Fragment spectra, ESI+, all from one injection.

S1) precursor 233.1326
- mz=218.109 int=100 [C17H14+•]
- mz=191.085 int=78 [C15H11+ (C3H6 lost)]
- mz=203.086 int=75 [C16H11+ (C2H6 lost)]
- mz=233.133 int=71 [C18H17+ precursor]
- mz=204.092 int=64
- mz=91.055 int=51 [C7H7+]
- mz=217.101 int=47 [C17H13+ (CH4 lost)]
- mz=205.100 int=45 [C16H13+ (C2H4 lost)]
- mz=178.078 int=35 [C14H10+•]
- mz=117.071 int=32 [C9H9+]
- mz=105.070 int=31 [C8H9+]
- mz=192.091 int=27
- mz=155.085 int=21 [C12H11+ (C6H6 lost)]
- mz=190.077 int=15 [C15H10+•]
- mz=129.070 int=14 [C10H9+]
- mz=115.054 int=12 [C9H7+]
- mz=179.084 int=11
- mz=219.111 int=11
- mz=202.077 int=9
- mz=216.094 int=8
- mz=103.056 int=8
- mz=141.070 int=8 [C11H9+ (C7H8 lost)]
- mz=206.105 int=7
- mz=153.068 int=7
- mz=215.090 int=6
- mz=165.072 int=6
- mz=231.119 int=4
- mz=154.079 int=4
- mz=128.064 int=4
- mz=193.094 int=3
- mz=156.089 int=3
Interpretation: The ion is C18H17+. Likely class: Dibenzocycloheptenes. (p = 1.00). Observed at 298 s.

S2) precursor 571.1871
- mz=133.085 int=100
- mz=89.059 int=71
- mz=177.112 int=48
- mz=102.067 int=41 [C3H8N3O+]
- mz=124.080 int=39
- mz=73.030 int=30
- mz=144.076 int=29 [C5H10N3O2+]
- mz=146.094 int=22
- mz=80.056 int=20
- mz=166.089 int=20
- mz=87.044 int=17 [C4H7O2+]
- mz=168.103 int=14 [C6H15FNO3+]
- mz=210.114 int=11
- mz=134.090 int=11
- mz=481.259 int=10
- mz=393.209 int=10 [C21H24FN7+•]
- mz=143.066 int=10 [C8H9F2+]
- mz=139.054 int=10
- mz=218.098 int=9
- mz=232.128 int=9 [C9H18N3O4+]
- mz=73.066 int=9
- mz=199.091 int=8
- mz=131.069 int=8 [C6H11O3+]
- mz=137.061 int=8 [C5H10FO3+]
- mz=196.081 int=8 [C6H14NO6+]
- mz=437.228 int=7
- mz=163.026 int=7
- mz=233.069 int=7
- mz=331.168 int=7
- mz=350.175 int=7
- mz=305.159 int=6
- mz=190.117 int=6
- mz=221.132 int=6
- mz=569.304 int=6
- mz=155.103 int=5
- mz=188.100 int=5 [C8H12F2N3+]
Interpretation: Level 4: C25H24F2N8O6 | [M+H]+. Observed at 324 s.

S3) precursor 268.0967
- mz=268.097 int=100 [C16H14NO3+ precursor]
- mz=184.113 int=73 [C13H14N+ (C3O3 lost)]
- mz=212.107 int=59 [C14H14NO+ (C2O2 lost)]
- mz=185.115 int=9
- mz=213.110 int=7
- mz=196.112 int=3 [C14H14N+ (C2O3 lost)]
- mz=156.081 int=2
- mz=240.101 int=1
Interpretation: The ion is C16H14NO3+. Likely class: Coumarins and derivatives. May be an in-source fragment. (p = 0.99). Observed at 359 s.

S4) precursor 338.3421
- mz=256.263 int=100 [C16H34NO+ (C6H10 lost)]
- mz=95.086 int=66 [C7H11+]
- mz=321.314 int=58 [C22H41O+ (NH3 lost)]
- mz=125.098 int=52
- mz=139.113 int=51 [C9H15O+]
Interpretation: The ion is C22H44NO+. (p = 0.97). Observed at 601 s.
Candidates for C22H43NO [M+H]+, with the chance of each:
- N-cyclohexylhexadecanamide, CCCCCCCCCCCCCCCC(=O)NC1CCCCC1 0.22
- something else 0.78

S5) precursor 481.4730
- mz=282.280 int=100 [C18H36NO+]
- mz=226.217 int=85 [C14H28NO+]
- mz=310.309 int=22 [C20H40NO+]
- mz=198.187 int=20
- mz=283.285 int=18
- mz=281.295 int=17 [C18H37N2+]
- mz=299.306 int=16 [C18H39N2O+]
- mz=243.244 int=11 [C14H31N2O+]
- mz=225.230 int=11
- mz=311.309 int=5
- mz=197.205 int=5
- mz=284.294 int=5 [C18H38NO+]
- mz=254.248 int=4 [C16H32NO+]
Interpretation: Ion C30H61N2O2+, likely [M+H]+ of C30H60N2O2; structure open. (p = 0.97). Observed at 614 s.
Candidates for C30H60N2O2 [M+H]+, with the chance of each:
- CCCCCCCCCCCCCCCC(=O)NCCNC(=O)CCCCCCCCCCC (in silico) 0.18
- something else 0.82

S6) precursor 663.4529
- mz=495.267 int=100 [C30H40O4P+]
- mz=551.329 int=66 [C34H48O4P+]
- mz=496.270 int=35
- mz=607.392 int=34 [C38H56O4P+ (C4H8 lost)]
- mz=439.204 int=32 [C26H32O4P+]
- mz=552.333 int=26
- mz=608.394 int=17
- mz=663.452 int=12 [C42H64O4P+ precursor]
- mz=440.205 int=9
- mz=383.140 int=8 [C22H24O4P+]
- mz=497.276 int=6
- mz=553.333 int=5
- mz=609.398 int=4
- mz=384.142 int=3
Interpretation: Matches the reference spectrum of Tris(2,4-di-tert-butylphenyl)phosphate. Formula C42H63O4P, ion [M+H]+, structure CC(C)(C)c1ccc(OP(=O)(Oc2ccc(C(C)(C)C)cc2C(C)(C)C)Oc2ccc(C(C)(C)C)cc2C(C)(C)C)c(C(C)(C)C)c1. Stereochemistry is not determined. Compound class: Organic phosphoric acids and derivatives. Observed at 688 s.

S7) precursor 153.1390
- mz=153.139 int=100 [C9H17N2+ precursor]
- mz=125.107 int=12 [C7H13N2+ (C2H4 lost)]
- mz=96.082 int=7
- mz=98.084 int=6
- mz=111.092 int=6 [C6H11N2+ (C3H6 lost)]
- mz=137.110 int=3
- mz=109.077 int=2 [C6H9N2+ (C3H8 lost)]
Interpretation: The ion is C9H17N2+. Likely class: Azepanes. (p = 1.00). Observed at 729 s.

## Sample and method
Acquired on: maXis
Sample metadata: method: C18 positive ESI maXis; run type: standard; material: standard mix
Title: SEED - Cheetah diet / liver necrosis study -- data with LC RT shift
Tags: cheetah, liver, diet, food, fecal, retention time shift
